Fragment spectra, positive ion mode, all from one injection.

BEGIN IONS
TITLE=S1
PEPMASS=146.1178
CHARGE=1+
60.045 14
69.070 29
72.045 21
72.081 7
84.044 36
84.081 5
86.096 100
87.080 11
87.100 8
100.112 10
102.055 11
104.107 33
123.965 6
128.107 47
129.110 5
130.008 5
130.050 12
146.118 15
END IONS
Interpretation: Composition C7H16NO2+; not identified further. (p = 1.00). RT = 0.6 min.
Peak assignments: 146.118 C7H16NO2+ precursor | 128.107 C7H14NO+ (H2O lost) | 104.107 C5H14NO+ (C2H2O lost) | 102.055 C4H8NO2+ (C3H8 lost) | 100.112 C6H14N+ (CH2O2 lost) | 87.080 C5H11O+ (C2H5NO lost) | 86.096 C5H12N+ (C2H4O2 lost) | 84.081 C5H10N+ (C2H6O2 lost) | 84.044 C4H6NO+ (C3H10O lost) | 72.081 C4H10N+ (C3H6O2 lost) | 72.045 C3H6NO+ (C4H10O lost) | 69.070 C5H9+ (C2H7NO2 lost) | 60.045 C2H6NO+ (C5H10O lost)

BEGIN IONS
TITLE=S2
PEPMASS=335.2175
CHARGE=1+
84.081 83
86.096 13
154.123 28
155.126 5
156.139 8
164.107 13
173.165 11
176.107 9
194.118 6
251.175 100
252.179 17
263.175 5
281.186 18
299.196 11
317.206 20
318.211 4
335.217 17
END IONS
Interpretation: C15H31N2O6+; most likely C15H30N2O6 as [M+H]+. No structure assigned. (p = 0.97). RT = 0.5 min.
Peak assignments: 335.217 C15H31N2O6+ precursor | 317.206 C15H29N2O5+ (H2O lost) | 299.196 C15H27N2O4+ (2 H2O lost) | 281.186 C15H25N2O3+ (3 H2O lost) | 263.175 C15H23N2O2+ (H8O4 lost) | 251.175 C14H23N2O2+ (CH8O4 lost) | 176.107 C11H14NO+ (C4H17NO5 lost) | 173.165 C9H21N2O+ (C6H10O5 lost) | 164.107 C10H14NO+ (C5H17NO5 lost) | 156.139 C9H18NO+ (C6H13NO5 lost) | 154.123 C9H16NO+ (C6H15NO5 lost) | 86.096 C5H12N+ | 84.081 C5H10N+
Structure candidates for C15H30N2O6 [M+H]+, most likely first: 11% CCCC(=O)NCCCCCNCC(=O)C(O)C(O)C(O)CO (in silico) | 89% other

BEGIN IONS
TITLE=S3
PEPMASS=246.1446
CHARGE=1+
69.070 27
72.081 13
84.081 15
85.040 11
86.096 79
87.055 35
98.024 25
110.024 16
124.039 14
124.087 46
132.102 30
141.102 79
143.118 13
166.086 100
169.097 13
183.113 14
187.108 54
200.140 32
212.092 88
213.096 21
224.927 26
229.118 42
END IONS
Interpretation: C10H20N3O4+; most likely C10H19N3O4 as [M+H]+. No structure assigned. Class: Carboxylic acids and derivatives. (p = 0.96). RT = 0.5 min.
Peak assignments: 229.118 C10H17N2O4+ (NH3 lost) | 200.140 C9H18N3O2+ (CH2O2 lost) | 187.108 C8H15N2O3+ (C2H5NO lost) | 183.113 C9H15N2O2+ (CH5NO2 lost) | 169.097 C8H13N2O2+ (C2H7NO2 lost) | 166.086 C9H12NO2+ (CH8N2O2 lost) | 143.118 C7H15N2O+ (C3H5NO3 lost) | 141.102 C7H13N2O+ (C3H7NO3 lost) | 132.102 C6H14NO2+ (C4H6N2O2 lost) | 124.087 C6H10N3+ (C4H10O4 lost) | 124.039 C6H6NO2+ (C4H14N2O2 lost) | 110.024 C5H4NO2+ (C5H16N2O2 lost) | 98.024 C4H4NO2+ (C6H16N2O2 lost) | 87.055 C3H7N2O+ (C7H13NO3 lost) | 86.096 C5H12N+ (C5H8N2O4 lost) | 85.040 C3H5N2O+ (C7H15NO3 lost) | 84.081 C5H10N+ (C5H10N2O4 lost) | 72.081 C4H10N+ (C6H10N2O4 lost) | 69.070 C5H9+ (C5H11N3O4 lost)
Structure candidates for C10H19N3O4 [M+H]+, most likely first: 18% Asparaginyl-Isoleucine, CCC(C)C(NC(=O)C(N)CC(N)=O)C(=O)O | 4% Asn-Leu, CC(C)CC(NC(=O)C(N)CC(N)=O)C(=O)O | 78% other

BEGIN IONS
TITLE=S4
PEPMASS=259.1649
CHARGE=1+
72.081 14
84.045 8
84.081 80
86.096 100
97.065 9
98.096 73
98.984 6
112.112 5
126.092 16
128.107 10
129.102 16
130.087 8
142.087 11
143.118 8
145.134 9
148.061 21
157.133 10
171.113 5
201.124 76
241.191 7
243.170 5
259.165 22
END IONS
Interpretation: C12H23N2O4+; most likely C12H22N2O4 as [M+H]+. No structure assigned. (p = 0.97). RT = 0.4 min.
Peak assignments: 259.165 C12H23N2O4+ precursor | 201.124 C9H17N2O3+ (C3H6O lost) | 171.113 C8H15N2O2+ (C4H8O2 lost) | 157.133 C8H17N2O+ (C4H6O3 lost) | 148.061 C5H10NO4+ (C7H13N lost) | 145.134 C7H17N2O+ (C5H6O3 lost) | 143.118 C7H15N2O+ (C5H8O3 lost) | 142.087 C7H12NO2+ (C5H11NO2 lost) | 130.087 C6H12NO2+ (C6H11NO2 lost) | 129.102 C6H13N2O+ (C6H10O3 lost) | 128.107 C7H14NO+ (C5H9NO3 lost) | 126.092 C7H12NO+ (C5H11NO3 lost) | 112.112 C7H14N+ (C5H9NO4 lost) | 98.096 C6H12N+ (C6H11NO4 lost) | 97.065 C6H9O+ (C6H14N2O3 lost) | 86.096 C5H12N+ (C7H11NO4 lost) | 84.081 C5H10N+ (C7H13NO4 lost) | 84.045 C4H6NO+ (C8H17NO3 lost) | 72.081 C4H10N+ (C8H13NO4 lost)

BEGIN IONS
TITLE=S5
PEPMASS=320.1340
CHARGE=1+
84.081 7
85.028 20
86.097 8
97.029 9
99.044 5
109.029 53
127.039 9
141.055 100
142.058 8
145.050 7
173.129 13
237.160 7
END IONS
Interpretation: C13H22NO8+; most likely C13H18O8 as [M+NH4]+. No structure assigned. Class: Organooxygen compounds. (p = 0.95). RT = 0.5 min.
Peak assignments: 145.050 C6H9O4+ (C7H13NO4 lost) | 141.055 C7H9O3+ (C6H13NO5 lost) | 127.039 C6H7O3+ (C7H15NO5 lost) | 109.029 C6H5O2+ | 99.044 C5H7O2+ | 97.029 C5H5O2+ | 85.028 C4H5O2+
Structure candidates for C13H18O8 [M+NH4]+, most likely first: 26% Methoxybenzenediol + O-Hex, COc1cc(O)ccc1OC1OC(CO)C(O)C(O)C1O | 13% COc1cc(O)cc(OC2OC(CO)C(O)C(O)C2O)c1 | 12% Tachioside, COc1cc(OC2OC(CO)C(O)C(O)C2O)ccc1O | 7% COc1ccc(O)c(OC2OC(CO)C(O)C(O)C2O)c1 | 6% COc1c(O)cccc1OC1OC(CO)C(O)C(O)C1O | 36% other

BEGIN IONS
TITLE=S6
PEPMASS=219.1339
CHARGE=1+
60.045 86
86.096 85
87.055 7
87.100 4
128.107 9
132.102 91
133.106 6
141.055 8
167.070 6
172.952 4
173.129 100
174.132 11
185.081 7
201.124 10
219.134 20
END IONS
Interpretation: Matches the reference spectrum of Serylleucine. Formula C9H18N2O4, ion [M+H]+, structure CC(C)CC(NC(=O)C(N)CO)C(=O)O. Regioisomers cannot be ruled out by MS2. Class: Organic acids and derivatives > Carboxylic acids and derivatives. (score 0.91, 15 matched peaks). RT = 0.5 min.
Peak assignments: 219.134 C9H19N2O4+ precursor | 201.124 C9H17N2O3+ (H2O lost) | 173.129 C8H17N2O2+ (CH2O2 lost) | 132.102 C6H14NO2+ (C3H5NO2 lost) | 128.107 C7H14NO+ (C2H5NO3 lost) | 87.055 C3H7N2O+ (C6H12O3 lost) | 86.096 C5H12N+ (C4H7NO4 lost) | 60.045 C2H6NO+ (C7H13NO3 lost)

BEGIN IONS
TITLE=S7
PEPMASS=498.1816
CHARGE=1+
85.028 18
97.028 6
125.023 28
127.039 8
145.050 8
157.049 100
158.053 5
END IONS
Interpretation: C19H32NO14+; most likely C19H28O14 as [M+NH4]+. No structure assigned. (p = 1.00). RT = 0.4 min.
Peak assignments: 157.049 C7H9O4+ | 145.050 C6H9O4+ | 127.039 C6H7O3+ | 125.023 C6H5O3+ | 97.028 C5H5O2+ | 85.028 C4H5O2+
Structure candidates for C19H28O14 [M+NH4]+, most likely first: 9% COc1cc(OC2OC(COC3OC(CO)C(O)C(O)C3O)C(O)C(O)C2O)cc(O)c1O (in silico) | 4% COc1c(O)cc(OC2OC(COC3OC(CO)C(O)C(O)C3O)C(O)C(O)C2O)cc1O (in silico) | 87% other

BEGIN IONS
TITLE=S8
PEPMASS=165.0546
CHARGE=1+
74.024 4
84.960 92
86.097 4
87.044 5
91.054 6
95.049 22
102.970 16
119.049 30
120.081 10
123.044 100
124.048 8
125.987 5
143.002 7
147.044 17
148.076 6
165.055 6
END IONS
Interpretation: Composition C9H9O3+; not identified further. (p = 1.00). RT = 0.4 min.
Peak assignments: 165.055 C9H9O3+ precursor | 147.044 C9H7O2+ (H2O lost) | 123.044 C7H7O2+ (C2H2O lost) | 119.049 C8H7O+ (CH2O2 lost) | 95.049 C6H7O+ (C3H2O2 lost) | 91.054 C7H7+ (C2H2O3 lost)

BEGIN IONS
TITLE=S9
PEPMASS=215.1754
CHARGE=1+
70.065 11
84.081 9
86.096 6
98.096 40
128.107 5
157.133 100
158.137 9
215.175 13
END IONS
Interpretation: C11H23N2O2+; most likely C11H22N2O2 as [M+H]+. No structure assigned. Class: Carboxylic acids and derivatives. (p = 0.99). RT = 0.4 min.
Peak assignments: 215.175 C11H23N2O2+ precursor | 157.133 C8H17N2O+ (C3H6O lost) | 128.107 C7H14NO+ (C4H9NO lost) | 98.096 C6H12N+ (C5H11NO2 lost) | 86.096 C5H12N+ (C6H11NO2 lost) | 84.081 C5H10N+ (C6H13NO2 lost) | 70.065 C4H8N+ (C7H15NO2 lost)

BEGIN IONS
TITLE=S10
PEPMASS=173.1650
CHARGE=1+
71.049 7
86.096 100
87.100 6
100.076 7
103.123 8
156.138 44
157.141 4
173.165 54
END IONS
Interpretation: C9H21N2O+; most likely C9H20N2O as [M+H]+. No structure assigned. Class: Carboximidic acids and derivatives. (p = 0.99). RT = 0.5 min.
Peak assignments: 173.165 C9H21N2O+ precursor | 156.138 C9H18NO+ (NH3 lost) | 103.123 C5H15N2+ (C4H6O lost) | 100.076 C5H10NO+ (C4H11N lost) | 86.096 C5H12N+ (C4H9NO lost) | 71.049 C4H7O+ (C5H14N2 lost)
Structure candidates for C9H20N2O [M+H]+, most likely first: 11% N-(5-aminopentyl)butanamide, CCCC(=O)NCCCCCN (in silico) | 5% N-(5-aminopentyl)-2-methylpropanamide, CC(C)C(=O)NCCCCCN | 84% other

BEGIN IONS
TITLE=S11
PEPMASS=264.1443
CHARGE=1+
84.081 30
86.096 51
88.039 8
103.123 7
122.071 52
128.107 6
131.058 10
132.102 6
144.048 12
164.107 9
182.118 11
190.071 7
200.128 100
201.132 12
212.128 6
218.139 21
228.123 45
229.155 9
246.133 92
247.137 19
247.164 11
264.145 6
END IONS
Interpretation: C11H22NO6+; most likely C11H21NO6 as [M+H]+. No structure assigned. Class: Carboxylic acids and derivatives. (p = 0.96). RT = 0.4 min.
Peak assignments: 264.145 C11H22NO6+ precursor | 246.133 C11H20NO5+ (H2O lost) | 228.123 C11H18NO4+ (2 H2O lost) | 218.139 C10H20NO4+ (CH2O2 lost) | 200.128 C10H18NO3+ (CH2O2 + H2O lost) | 190.071 C7H12NO5+ (C4H10O lost) | 182.118 C10H16NO2+ (CH6O4 lost) | 164.107 C10H14NO+ (CH8O5 lost) | 132.102 C6H14NO2+ (C5H8O4 lost) | 128.107 C7H14NO+ (C4H8O5 lost) | 88.039 C3H6NO2+ (C8H16O4 lost) | 86.096 C5H12N+ (C6H10O6 lost) | 84.081 C5H10N+ (C6H12O6 lost)
Structure candidates for C11H21NO6 [M+H]+, most likely first: 19% CC(C)CC(NCC(=O)C(O)C(O)CO)C(=O)O | 6% CC(C)CC(NCC1(O)OCC(O)C1O)C(=O)O (in silico) | 75% other

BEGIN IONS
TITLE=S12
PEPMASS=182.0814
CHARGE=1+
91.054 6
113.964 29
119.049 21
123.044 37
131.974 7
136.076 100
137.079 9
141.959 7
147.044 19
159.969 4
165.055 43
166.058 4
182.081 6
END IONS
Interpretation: [M+H]+, C9H11NO3, NC(Cc1ccc(O)cc1)C(=O)O, Tyrosine [level 2]. Compound class: Organic acids and derivatives > Carboxylic acids and derivatives. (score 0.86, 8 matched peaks). RT = 0.3 min.
Peak assignments: 182.081 C9H12NO3+ precursor | 165.055 C9H9O3+ (NH3 lost) | 147.044 C9H7O2+ (H2O + NH3 lost) | 136.076 C8H10NO+ (CH2O2 lost) | 123.044 C7H7O2+ (C2H5NO lost) | 119.049 C8H7O+ (CH5NO2 lost) | 91.054 C7H7+ (C2H5NO3 lost)

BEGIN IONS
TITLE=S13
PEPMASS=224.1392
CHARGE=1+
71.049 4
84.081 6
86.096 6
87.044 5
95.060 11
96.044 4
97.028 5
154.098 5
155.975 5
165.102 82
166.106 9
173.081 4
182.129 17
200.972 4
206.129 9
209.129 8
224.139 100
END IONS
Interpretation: Tentative composition C11H18N3O2+. (p = 0.82). RT = 0.3 min.
Peak assignments: 224.139 C11H18N3O2+ precursor | 206.129 C11H16N3O+ (H2O lost) | 182.129 C9H16N3O+ (C2H2O lost) | 165.102 C9H13N2O+ (C2H5NO lost) | 154.098 C7H12N3O+ (C4H6O lost) | 97.028 C5H5O2+ (C6H13N3 lost) | 96.044 C5H6NO+ (C6H12N2O lost) | 95.060 C5H7N2+ (C6H11NO2 lost) | 87.044 C4H7O2+ (C7H11N3 lost) | 86.096 C5H12N+ (C6H6N2O2 lost) | 84.081 C5H10N+ (C6H8N2O2 lost) | 71.049 C4H7O+ (C7H11N3O lost)

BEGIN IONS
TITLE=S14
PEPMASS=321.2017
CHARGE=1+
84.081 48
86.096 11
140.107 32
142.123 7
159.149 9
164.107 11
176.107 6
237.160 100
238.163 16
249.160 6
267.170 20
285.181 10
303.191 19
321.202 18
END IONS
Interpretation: C14H29N2O6+; most likely C14H28N2O6 as [M+H]+. No structure assigned. (p = 0.97). RT = 0.4 min.
Peak assignments: 321.202 C14H29N2O6+ precursor | 303.191 C14H27N2O5+ (H2O lost) | 285.181 C14H25N2O4+ (2 H2O lost) | 267.170 C14H23N2O3+ (3 H2O lost) | 249.160 C14H21N2O2+ (H8O4 lost) | 237.160 C13H21N2O2+ (CH8O4 lost) | 176.107 C11H14NO+ (C3H15NO5 lost) | 164.107 C10H14NO+ (C4H15NO5 lost) | 159.149 C8H19N2O+ (C6H10O5 lost) | 142.123 C8H16NO+ (C6H13NO5 lost) | 140.107 C8H14NO+ (C6H15NO5 lost) | 86.096 C5H12N+ | 84.081 C5H10N+
Structure candidates for C14H28N2O6 [M+H]+, most likely first: 20% CCC(=O)NCCCCCNCC(=O)C(O)C(O)C(O)CO (in silico) | 80% other

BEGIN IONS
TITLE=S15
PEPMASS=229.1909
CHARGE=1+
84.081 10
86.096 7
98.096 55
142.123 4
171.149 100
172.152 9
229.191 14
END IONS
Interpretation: C12H25N2O2+; most likely C12H24N2O2 as [M+H]+. No structure assigned. (p = 0.98). RT = 0.5 min.
Peak assignments: 229.191 C12H25N2O2+ precursor | 171.149 C9H19N2O+ (C3H6O lost) | 142.123 C8H16NO+ (C4H9NO lost) | 98.096 C6H12N+ (C6H13NO2 lost) | 86.096 C5H12N+ (C7H13NO2 lost) | 84.081 C5H10N+ (C7H15NO2 lost)

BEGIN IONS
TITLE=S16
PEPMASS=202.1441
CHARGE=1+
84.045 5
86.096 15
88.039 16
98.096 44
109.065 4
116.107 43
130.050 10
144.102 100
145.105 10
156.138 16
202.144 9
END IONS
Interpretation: C10H20NO3+; most likely C10H19NO3 as [M+H]+. No structure assigned. Class: Carboxylic acids and derivatives. (p = 0.98). RT = 0.5 min.
Peak assignments: 202.144 C10H20NO3+ precursor | 156.138 C9H18NO+ (CH2O2 lost) | 144.102 C7H14NO2+ (C3H6O lost) | 130.050 C5H8NO3+ (C5H12 lost) | 116.107 C6H14NO+ (C4H6O2 lost) | 109.065 C7H9O+ (C3H11NO2 lost) | 98.096 C6H12N+ (C4H8O3 lost) | 88.039 C3H6NO2+ (C7H14O lost) | 86.096 C5H12N+ (C5H8O3 lost) | 84.045 C4H6NO+ (C6H14O2 lost)
Structure candidates for C10H19NO3 [M+H]+, most likely first: 7% CC(=O)CCNC(CC(C)C)C(=O)O (in silico) | 5% CCC(C)C(NCCC(C)=O)C(=O)O (in silico) | 88% other

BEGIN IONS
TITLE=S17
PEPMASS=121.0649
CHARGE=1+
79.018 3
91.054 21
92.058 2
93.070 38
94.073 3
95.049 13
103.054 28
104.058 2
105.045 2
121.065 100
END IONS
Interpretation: Composition C8H9O+; not identified further. (p = 1.00). RT = 0.4 min.
Peak assignments: 121.065 C8H9O+ precursor | 103.054 C8H7+ (H2O lost) | 95.049 C6H7O+ (C2H2 lost) | 93.070 C7H9+ (CO lost) | 91.054 C7H7+ (CH2O lost) | 79.018 C5H3O+ (C3H6 lost)

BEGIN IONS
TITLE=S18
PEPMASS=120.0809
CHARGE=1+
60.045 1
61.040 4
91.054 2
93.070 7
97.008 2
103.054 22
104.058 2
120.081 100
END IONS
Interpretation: Composition C8H10N+; not identified further. (p = 1.00). RT = 0.5 min.
Peak assignments: 120.081 C8H10N+ precursor | 103.054 C8H7+ (NH3 lost) | 93.070 C7H9+ (HCN lost) | 91.054 C7H7+ (CH3N lost)

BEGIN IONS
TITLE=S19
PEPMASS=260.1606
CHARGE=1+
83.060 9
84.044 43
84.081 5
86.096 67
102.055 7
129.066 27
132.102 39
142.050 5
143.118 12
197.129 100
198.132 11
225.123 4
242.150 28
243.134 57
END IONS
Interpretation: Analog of gamma-Glutamylleucine (CC(C)CC(N=C(O)CCC(N)C(=O)O)C(=O)O); mass difference -0.9840, +HN -O. Ion C11H22N3O4+, neutral C11H21N3O4. The link is tentative. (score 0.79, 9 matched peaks). RT = 0.6 min.
Peak assignments: 243.134 C11H19N2O4+ (NH3 lost) | 242.150 C11H20N3O3+ (H2O lost) | 197.129 C10H17N2O2+ (CH5NO2 lost) | 142.050 C6H8NO3+ (C5H14N2O lost) | 132.102 C6H14NO2+ (C5H8N2O2 lost) | 129.066 C5H9N2O2+ (C6H13NO2 lost) | 102.055 C4H8NO2+ (C7H14N2O2 lost) | 86.096 C5H12N+ (C6H10N2O4 lost) | 84.044 C4H6NO+ (C7H16N2O3 lost) | 83.060 C4H7N2+ (C7H15NO4 lost)

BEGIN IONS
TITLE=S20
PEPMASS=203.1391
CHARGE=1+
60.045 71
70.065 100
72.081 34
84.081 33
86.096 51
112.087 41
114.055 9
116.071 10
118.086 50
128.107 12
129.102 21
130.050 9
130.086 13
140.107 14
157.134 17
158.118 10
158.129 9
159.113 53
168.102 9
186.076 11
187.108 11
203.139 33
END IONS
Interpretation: C9H19N2O3+; most likely C9H18N2O3 as [M+H]+. No structure assigned. Class: Carboxylic acids and derivatives. (p = 0.88). RT = 0.3 min.
Peak assignments: 203.139 C9H19N2O3+ precursor | 187.108 C8H15N2O3+ (CH4 lost) | 168.102 C9H14NO2+ (H2O + NH3 lost) | 159.113 C7H15N2O2+ (C2H4O lost) | 158.118 C8H16NO2+ (CH3NO lost) | 157.134 C8H17N2O+ (CH2O2 lost) | 140.107 C8H14NO+ (CH5NO2 lost) | 130.086 C6H12NO2+ (C3H7NO lost) | 130.050 C5H8NO3+ (C4H11N lost) | 129.102 C6H13N2O+ (C3H6O2 lost) | 128.107 C7H14NO+ (C2H5NO2 lost) | 118.086 C5H12NO2+ (C4H7NO lost) | 116.071 C5H10NO2+ (C4H9NO lost) | 114.055 C5H8NO2+ (C4H11NO lost) | 86.096 C5H12N+ (C4H7NO3 lost) | 84.081 C5H10N+ (C4H9NO3 lost) | 72.081 C4H10N+ (C5H9NO3 lost) | 70.065 C4H8N+ (C5H11NO3 lost) | 60.045 C2H6NO+ (C7H13NO2 lost)

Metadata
Source: Homo sapiens
Mass spectrometer: Q Exactive
Material: stool
Clinical group: schizophrenia
Method: positive mode, Q Exactive
Dataset: Schizophrenia and aging study
Keywords: Metabolomics, Stool, LC/MS
Accession: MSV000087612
